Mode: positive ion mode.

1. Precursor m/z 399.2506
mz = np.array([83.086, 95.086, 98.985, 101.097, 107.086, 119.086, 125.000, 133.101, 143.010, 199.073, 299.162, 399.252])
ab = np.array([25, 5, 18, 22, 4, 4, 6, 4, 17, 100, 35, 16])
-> Formula C18H39O7P, ion [M+H]+. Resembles Tri(butoxyethyl)phosphate (CCCCOCCOP(=O)(OCCOCCCC)OCCOCCCC) but not peak for peak; possibly an isomer. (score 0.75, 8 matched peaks). Observed at 10.4 min.
Fragment ions: 83.086 C6H11+; 98.985 H4O4P+; 101.097 C6H13O+; 125.000 C2H6O4P+; 143.010 C2H8O5P+; 199.073 C6H16O5P+; 299.162 C12H28O6P+; 399.252 C18H40O7P+ (precursor)

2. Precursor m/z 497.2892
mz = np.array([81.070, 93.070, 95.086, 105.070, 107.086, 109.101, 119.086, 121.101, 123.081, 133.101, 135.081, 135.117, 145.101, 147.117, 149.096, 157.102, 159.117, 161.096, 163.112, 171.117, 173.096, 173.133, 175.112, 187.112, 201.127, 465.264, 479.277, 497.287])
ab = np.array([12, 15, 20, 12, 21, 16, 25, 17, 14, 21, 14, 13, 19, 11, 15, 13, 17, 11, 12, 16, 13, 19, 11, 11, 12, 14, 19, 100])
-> Unassigned. Observed at 10.4 min.

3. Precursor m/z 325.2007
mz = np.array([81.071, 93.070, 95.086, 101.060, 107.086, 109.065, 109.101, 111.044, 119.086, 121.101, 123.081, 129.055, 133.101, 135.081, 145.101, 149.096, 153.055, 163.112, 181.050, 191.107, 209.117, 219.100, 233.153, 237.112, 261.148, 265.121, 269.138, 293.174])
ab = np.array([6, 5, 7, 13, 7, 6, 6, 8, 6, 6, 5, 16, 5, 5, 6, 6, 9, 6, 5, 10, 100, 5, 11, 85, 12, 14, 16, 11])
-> Best ion formula, uncertain: C18H29O5+. Observed at 10.3 min.
Fragment ions: 81.071 C6H9+; 93.070 C7H9+; 95.086 C7H11+; 101.060 C5H9O2+; 107.086 C8H11+; 109.065 C7H9O+; 109.101 C8H13+; 111.044 C6H7O2+; 119.086 C9H11+; 129.055 C6H9O3+; 153.055 C8H9O3+; 163.112 C11H15O+; 181.050 C9H9O4+; 191.107 C12H15O2+; 209.117 C12H17O3+; 233.153 C15H21O2+ (C3H8O3 lost); 237.112 C13H17O4+ (C5H12O lost); 261.148 C16H21O3+ (C2H8O2 lost); 269.138 C14H21O5+ (C4H8 lost); 293.174 C17H25O4+ (CH4O lost)

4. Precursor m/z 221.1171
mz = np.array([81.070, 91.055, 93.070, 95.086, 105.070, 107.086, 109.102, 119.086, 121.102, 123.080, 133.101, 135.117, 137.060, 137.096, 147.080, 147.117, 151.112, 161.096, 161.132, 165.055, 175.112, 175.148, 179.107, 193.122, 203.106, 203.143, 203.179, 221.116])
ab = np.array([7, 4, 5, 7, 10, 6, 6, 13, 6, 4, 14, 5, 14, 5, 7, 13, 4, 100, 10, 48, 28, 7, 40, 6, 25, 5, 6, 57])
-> The ion is C13H17O3+. Observed at 10.5 min.
Fragment ions: 81.070 C6H9+; 91.055 C7H7+; 93.070 C7H9+; 95.086 C7H11+; 105.070 C8H9+; 107.086 C8H11+; 109.102 C8H13+; 119.086 C9H11+; 135.117 C10H15+ (C3H2O3 lost); 137.060 C8H9O2+ (C5H8O lost); 137.096 C9H13O+ (C4H4O2 lost); 147.080 C10H11O+ (C3H6O2 lost); 147.117 C11H15+ (C2H2O3 lost); 151.112 C10H15O+ (C3H2O2 lost); 165.055 C9H9O3+ (C4H8 lost); 179.107 C11H15O2+ (C2H2O lost); 193.122 C12H17O2+ (CO lost); 203.106 C13H15O2+ (H2O lost); 221.116 C13H17O3+ (precursor)

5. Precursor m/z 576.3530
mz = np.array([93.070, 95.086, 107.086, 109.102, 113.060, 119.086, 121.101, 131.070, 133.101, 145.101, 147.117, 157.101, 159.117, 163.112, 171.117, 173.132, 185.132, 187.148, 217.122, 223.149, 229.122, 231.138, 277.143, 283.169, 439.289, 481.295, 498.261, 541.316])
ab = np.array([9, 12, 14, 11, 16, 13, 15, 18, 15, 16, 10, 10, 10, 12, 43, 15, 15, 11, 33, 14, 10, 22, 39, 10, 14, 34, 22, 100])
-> Likely formula C32H46O8 ([M+NH4]+, ion C32H50NO8+). Observed at 10.3 min.
Fragment ions: 93.070 C7H9+; 95.086 C7H11+; 107.086 C8H11+; 109.102 C8H13+; 113.060 C6H9O2+; 119.086 C9H11+; 131.070 C6H11O3+; 147.117 C11H15+; 163.112 C11H15O+; 171.117 C13H15+; 173.132 C13H17+; 185.132 C14H17+; 187.148 C14H19+; 217.122 C14H17O2+; 223.149 C17H19+; 229.122 C15H17O2+; 231.138 C15H19O2+; 277.143 C16H21O4+; 283.169 C19H23O2+; 481.295 C30H41O5+ (C2H9NO3 lost); 498.261 C29H38O7+•; 541.316 C32H45O7+ (H2O + NH3 lost)

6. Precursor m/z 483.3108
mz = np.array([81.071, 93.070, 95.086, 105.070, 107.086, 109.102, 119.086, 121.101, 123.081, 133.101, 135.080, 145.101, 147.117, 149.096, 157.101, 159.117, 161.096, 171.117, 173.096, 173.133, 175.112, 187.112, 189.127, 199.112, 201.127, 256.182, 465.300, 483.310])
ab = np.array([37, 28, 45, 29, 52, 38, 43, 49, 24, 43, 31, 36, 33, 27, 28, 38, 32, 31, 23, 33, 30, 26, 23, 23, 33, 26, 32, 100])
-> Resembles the [M+H]+ spectrum of 11-Anhydro-16-oxoalisol A (CC(CC(O)C(O)C(C)(C)O)C1=C2C=CC3C4(C)CCC(=O)C(C)(C)C4CCC3(C)C2(C)CC1=O, m/z 487.3418); the precursor differs by -H4. Formula C30H42O5, [M+H]+. Reads as four fewer hydrogens (two more double bonds or rings). Treat the relationship as a lead only. Observed at 10.4 min.
Fragment ions: 81.071 C6H9+; 93.070 C7H9+; 95.086 C7H11+; 105.070 C8H9+; 107.086 C8H11+; 109.102 C8H13+; 119.086 C9H11+; 147.117 C11H15+; 171.117 C13H15+; 173.133 C13H17+; 189.127 C13H17O+; 199.112 C14H15O+; 201.127 C14H17O+; 483.310 C30H43O5+ (precursor)

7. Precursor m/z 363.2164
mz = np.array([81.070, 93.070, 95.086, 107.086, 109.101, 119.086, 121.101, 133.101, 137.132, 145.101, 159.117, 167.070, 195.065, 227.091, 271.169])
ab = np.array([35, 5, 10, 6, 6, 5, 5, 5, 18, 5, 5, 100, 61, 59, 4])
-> Likely formula C21H30O5 ([M+H]+, ion C21H31O5+). Observed at 10.5 min.
Fragment ions: 81.070 C6H9+; 93.070 C7H9+; 95.086 C7H11+; 107.086 C8H11+; 109.101 C8H13+; 119.086 C9H11+; 137.132 C10H17+; 167.070 C9H11O3+; 195.065 C10H11O4+; 227.091 C11H15O5+; 271.169 C18H23O2+ (C3H8O3 lost)

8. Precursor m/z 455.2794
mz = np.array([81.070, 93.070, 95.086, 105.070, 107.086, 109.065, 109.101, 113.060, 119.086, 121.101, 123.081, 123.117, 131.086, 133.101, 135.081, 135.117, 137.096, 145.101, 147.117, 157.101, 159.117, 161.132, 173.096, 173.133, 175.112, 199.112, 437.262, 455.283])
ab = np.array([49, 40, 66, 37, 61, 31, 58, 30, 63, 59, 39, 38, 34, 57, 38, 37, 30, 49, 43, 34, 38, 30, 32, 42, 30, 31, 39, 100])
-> No annotation. Observed at 10.4 min.

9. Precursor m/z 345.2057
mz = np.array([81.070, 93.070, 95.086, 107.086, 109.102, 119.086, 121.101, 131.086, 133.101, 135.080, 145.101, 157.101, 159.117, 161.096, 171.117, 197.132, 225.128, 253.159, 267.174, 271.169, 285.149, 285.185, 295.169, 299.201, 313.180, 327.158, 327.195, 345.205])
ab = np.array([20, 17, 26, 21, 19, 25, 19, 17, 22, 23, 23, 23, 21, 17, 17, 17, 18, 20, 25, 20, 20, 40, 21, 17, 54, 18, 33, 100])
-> The ion is C21H29O4+. Observed at 10.2 min.
Fragment ions: 81.070 C6H9+; 93.070 C7H9+; 95.086 C7H11+; 107.086 C8H11+; 109.102 C8H13+; 119.086 C9H11+; 131.086 C10H11+; 171.117 C13H15+; 197.132 C15H17+; 225.128 C16H17O+; 253.159 C18H21O+ (C3H8O3 lost); 267.174 C19H23O+ (C2H6O3 lost); 271.169 C18H23O2+ (C3H6O2 lost); 285.149 C18H21O3+ (C3H8O lost); 285.185 C19H25O2+ (C2H4O2 lost); 295.169 C20H23O2+ (CH6O2 lost); 299.201 C20H27O2+ (CH2O2 lost); 313.180 C20H25O3+ (CH4O lost); 327.195 C21H27O3+ (H2O lost); 345.205 C21H29O4+ (precursor)

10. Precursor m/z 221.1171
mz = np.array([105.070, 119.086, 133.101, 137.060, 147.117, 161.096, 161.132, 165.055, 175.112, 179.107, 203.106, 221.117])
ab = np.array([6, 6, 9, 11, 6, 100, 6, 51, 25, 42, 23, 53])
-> The ion is C13H17O3+. Observed at 10.4 min.
Fragment ions: 105.070 C8H9+; 119.086 C9H11+; 137.060 C8H9O2+ (C5H8O lost); 147.117 C11H15+ (C2H2O3 lost); 165.055 C9H9O3+ (C4H8 lost); 179.107 C11H15O2+ (C2H2O lost); 203.106 C13H15O2+ (H2O lost); 221.117 C13H17O3+ (precursor)

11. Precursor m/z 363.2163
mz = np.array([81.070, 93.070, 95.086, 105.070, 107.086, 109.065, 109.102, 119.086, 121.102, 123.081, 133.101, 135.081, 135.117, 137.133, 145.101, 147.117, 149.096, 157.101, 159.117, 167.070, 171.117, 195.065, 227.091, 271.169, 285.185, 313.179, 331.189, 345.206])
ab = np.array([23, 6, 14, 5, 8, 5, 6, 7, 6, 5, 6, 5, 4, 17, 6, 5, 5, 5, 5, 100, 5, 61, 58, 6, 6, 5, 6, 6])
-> Likely formula C21H30O5 ([M+H]+, ion C21H31O5+). Observed at 10.4 min.
Fragment ions: 81.070 C6H9+; 93.070 C7H9+; 95.086 C7H11+; 105.070 C8H9+; 107.086 C8H11+; 109.065 C7H9O+; 109.102 C8H13+; 119.086 C9H11+; 135.117 C10H15+; 137.133 C10H17+; 147.117 C11H15+; 167.070 C9H11O3+; 171.117 C13H15+; 195.065 C10H11O4+; 227.091 C11H15O5+; 271.169 C18H23O2+ (C3H8O3 lost); 285.185 C19H25O2+ (C2H6O3 lost); 313.179 C20H25O3+ (CH6O2 lost); 345.206 C21H29O4+ (H2O lost)

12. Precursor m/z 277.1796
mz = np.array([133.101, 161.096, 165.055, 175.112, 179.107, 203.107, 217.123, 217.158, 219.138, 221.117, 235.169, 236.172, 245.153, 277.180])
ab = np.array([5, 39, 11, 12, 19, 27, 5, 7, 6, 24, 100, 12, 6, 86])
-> The ion is C17H25O3+. Observed at 10.4 min.
Fragment ions: 165.055 C9H9O3+; 179.107 C11H15O2+ (C6H10O lost); 203.107 C13H15O2+ (C4H10O lost); 217.123 C14H17O2+ (C3H8O lost); 217.158 C15H21O+ (C2H4O2 lost); 219.138 C14H19O2+ (C3H6O lost); 221.117 C13H17O3+ (C4H8 lost); 235.169 C15H23O2+ (C2H2O lost); 245.153 C16H21O2+ (CH4O lost); 277.180 C17H25O3+ (precursor)

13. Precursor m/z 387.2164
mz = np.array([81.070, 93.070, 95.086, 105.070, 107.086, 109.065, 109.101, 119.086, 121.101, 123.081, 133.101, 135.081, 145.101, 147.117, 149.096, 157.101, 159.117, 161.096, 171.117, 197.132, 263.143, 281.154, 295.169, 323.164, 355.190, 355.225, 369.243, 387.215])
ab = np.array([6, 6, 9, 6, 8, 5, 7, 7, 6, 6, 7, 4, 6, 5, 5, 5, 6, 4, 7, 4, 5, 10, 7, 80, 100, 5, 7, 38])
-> The ion is C23H31O5+. Observed at 10.5 min.
Fragment ions: 81.070 C6H9+; 93.070 C7H9+; 95.086 C7H11+; 105.070 C8H9+; 107.086 C8H11+; 109.065 C7H9O+; 109.101 C8H13+; 119.086 C9H11+; 147.117 C11H15+; 171.117 C13H15+; 197.132 C15H17+; 281.154 C19H21O2+; 295.169 C20H23O2+ (C3H8O3 lost); 323.164 C21H23O3+ (C2H8O2 lost); 355.190 C22H27O4+ (CH4O lost); 387.215 C23H31O5+ (precursor)

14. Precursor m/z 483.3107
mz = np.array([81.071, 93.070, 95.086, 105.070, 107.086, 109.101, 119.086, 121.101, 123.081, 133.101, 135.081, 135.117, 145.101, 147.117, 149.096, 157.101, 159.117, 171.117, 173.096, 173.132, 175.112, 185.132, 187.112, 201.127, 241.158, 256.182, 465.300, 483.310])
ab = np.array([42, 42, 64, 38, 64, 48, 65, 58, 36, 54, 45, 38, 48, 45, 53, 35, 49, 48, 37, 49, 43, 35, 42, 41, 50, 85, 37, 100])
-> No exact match. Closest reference: 11-Anhydro-16-oxoalisol A, CC(CC(O)C(O)C(C)(C)O)C1=C2C=CC3C4(C)CCC(=O)C(C)(C)C4CCC3(C)C2(C)CC1=O ([M+H]+ 487.3418), shifted by -4.0313 (-H4). Formula C30H42O5, [M+H]+. The scaffold is a hypothesis. Observed at 10.3 min.
Fragment ions: 81.071 C6H9+; 93.070 C7H9+; 95.086 C7H11+; 105.070 C8H9+; 107.086 C8H11+; 109.101 C8H13+; 119.086 C9H11+; 135.117 C10H15+; 147.117 C11H15+; 171.117 C13H15+; 173.132 C13H17+; 185.132 C14H17+; 201.127 C14H17O+; 483.310 C30H43O5+ (precursor)

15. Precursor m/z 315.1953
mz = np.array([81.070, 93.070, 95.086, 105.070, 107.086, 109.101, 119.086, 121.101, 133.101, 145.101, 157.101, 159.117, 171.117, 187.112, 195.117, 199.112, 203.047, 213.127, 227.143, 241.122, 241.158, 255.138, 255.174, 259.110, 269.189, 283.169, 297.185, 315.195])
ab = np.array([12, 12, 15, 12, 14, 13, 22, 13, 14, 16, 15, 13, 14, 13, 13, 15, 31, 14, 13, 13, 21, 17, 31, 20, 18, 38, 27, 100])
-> The ion is C20H27O3+. Observed at 10.4 min.
Fragment ions: 81.070 C6H9+; 93.070 C7H9+; 95.086 C7H11+; 105.070 C8H9+; 107.086 C8H11+; 109.101 C8H13+; 119.086 C9H11+; 171.117 C13H15+; 195.117 C15H15+; 199.112 C14H15O+; 213.127 C15H17O+; 227.143 C16H19O+ (C4H8O2 lost); 241.122 C16H17O2+ (C4H10O lost); 241.158 C17H21O+ (C3H6O2 lost); 255.138 C17H19O2+ (C3H8O lost); 255.174 C18H23O+ (C2H4O2 lost); 269.189 C19H25O+ (CH2O2 lost); 283.169 C19H23O2+ (CH4O lost); 297.185 C20H25O2+ (H2O lost); 315.195 C20H27O3+ (precursor)
Chance of each structure: 0.06 COC12CCC3(C)C(CCC4C5(C)CCCC43OC5=O)(C1)C(=O)C2 as [M+H-H2O]+; 0.06 Momilactone A, C=CC1(C)CCC2C(=CC3OC(=O)C4(C)C(=O)CCC2(C)C34)C1 as [M+H]+; 0.88 other

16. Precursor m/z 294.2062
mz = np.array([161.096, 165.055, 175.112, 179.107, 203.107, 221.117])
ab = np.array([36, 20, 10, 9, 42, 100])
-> The ion is C17H28NO3+. Observed at 10.4 min.
Fragment ions: 165.055 C9H9O3+; 179.107 C11H15O2+; 221.117 C13H17O3+ (C4H11N lost)

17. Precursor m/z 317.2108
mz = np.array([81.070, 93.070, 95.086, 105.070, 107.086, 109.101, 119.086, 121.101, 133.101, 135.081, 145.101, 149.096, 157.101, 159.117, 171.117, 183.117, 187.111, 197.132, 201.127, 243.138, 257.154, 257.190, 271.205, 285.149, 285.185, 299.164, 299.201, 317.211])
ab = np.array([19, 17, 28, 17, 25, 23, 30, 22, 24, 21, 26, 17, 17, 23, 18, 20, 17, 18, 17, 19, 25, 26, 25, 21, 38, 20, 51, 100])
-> Level 3: related to the [M+H]+ ion of Damsin, C=C1C(=O)OC2C1CCC(C)C1CCC(=O)C12C, with +C5H8 (+68.0626 Da). That gives C20H28O3 ([M+H]+). The formula is firmer than the structure. Observed at 10.4 min.
Fragment ions: 81.070 C6H9+; 93.070 C7H9+; 95.086 C7H11+; 105.070 C8H9+; 107.086 C8H11+; 119.086 C9H11+; 171.117 C13H15+; 197.132 C15H17+; 201.127 C14H17O+; 243.138 C16H19O2+ (C4H10O lost); 257.154 C17H21O2+ (C3H8O lost); 257.190 C18H25O+ (C2H4O2 lost); 271.205 C19H27O+ (CH2O2 lost); 299.201 C20H27O2+ (H2O lost); 317.211 C20H29O3+ (precursor)

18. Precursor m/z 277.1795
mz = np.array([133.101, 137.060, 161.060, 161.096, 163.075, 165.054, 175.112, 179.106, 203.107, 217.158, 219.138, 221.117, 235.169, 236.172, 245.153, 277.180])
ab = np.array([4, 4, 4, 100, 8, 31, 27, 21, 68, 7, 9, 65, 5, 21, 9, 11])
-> The ion is C17H25O3+. Observed at 10.3 min.
Fragment ions: 137.060 C8H9O2+; 161.060 C10H9O2+; 163.075 C10H11O2+; 165.054 C9H9O3+; 179.106 C11H15O2+ (C6H10O lost); 203.107 C13H15O2+ (C4H10O lost); 217.158 C15H21O+ (C2H4O2 lost); 219.138 C14H19O2+ (C3H6O lost); 221.117 C13H17O3+ (C4H8 lost); 235.169 C15H23O2+ (C2H2O lost); 245.153 C16H21O2+ (CH4O lost); 277.180 C17H25O3+ (precursor)

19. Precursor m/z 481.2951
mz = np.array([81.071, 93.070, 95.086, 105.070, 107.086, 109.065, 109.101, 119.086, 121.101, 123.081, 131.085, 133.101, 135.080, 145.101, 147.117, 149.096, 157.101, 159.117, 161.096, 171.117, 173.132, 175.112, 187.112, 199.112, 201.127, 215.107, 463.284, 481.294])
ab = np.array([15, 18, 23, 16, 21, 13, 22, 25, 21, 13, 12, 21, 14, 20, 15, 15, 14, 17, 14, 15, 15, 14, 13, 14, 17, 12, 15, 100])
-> The ion is C30H41O5+. Observed at 10.4 min.
Fragment ions: 81.071 C6H9+; 93.070 C7H9+; 95.086 C7H11+; 105.070 C8H9+; 107.086 C8H11+; 109.065 C7H9O+; 109.101 C8H13+; 119.086 C9H11+; 131.085 C10H11+; 147.117 C11H15+; 171.117 C13H15+; 173.132 C13H17+; 199.112 C14H15O+; 201.127 C14H17O+; 215.107 C14H15O2+; 463.284 C30H39O4+ (H2O lost); 481.294 C30H41O5+ (precursor)

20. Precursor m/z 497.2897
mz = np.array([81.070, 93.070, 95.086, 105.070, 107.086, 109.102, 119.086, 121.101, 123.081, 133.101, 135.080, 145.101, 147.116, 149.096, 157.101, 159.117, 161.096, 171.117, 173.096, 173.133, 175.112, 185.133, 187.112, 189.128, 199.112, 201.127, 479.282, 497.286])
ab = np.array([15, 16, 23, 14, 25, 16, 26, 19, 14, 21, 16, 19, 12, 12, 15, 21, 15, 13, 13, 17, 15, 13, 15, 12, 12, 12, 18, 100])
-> No confident match or formula. Observed at 10.3 min.

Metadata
Source given for the study: environmental samples
Acquired on: Q Exactive
Preparation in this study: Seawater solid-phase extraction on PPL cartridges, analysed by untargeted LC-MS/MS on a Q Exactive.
Extract: PPL solid-phase extraction
Material: coastal sea water DOM
Title: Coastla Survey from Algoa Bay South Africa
